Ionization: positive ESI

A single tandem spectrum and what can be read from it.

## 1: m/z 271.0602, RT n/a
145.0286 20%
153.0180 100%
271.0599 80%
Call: Composition C15H11O5+; not identified further. (p = 0.92).
Annotated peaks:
271.0599: C15H11O5+ (precursor)
153.0180: C7H5O4+
145.0286: C9H5O2+
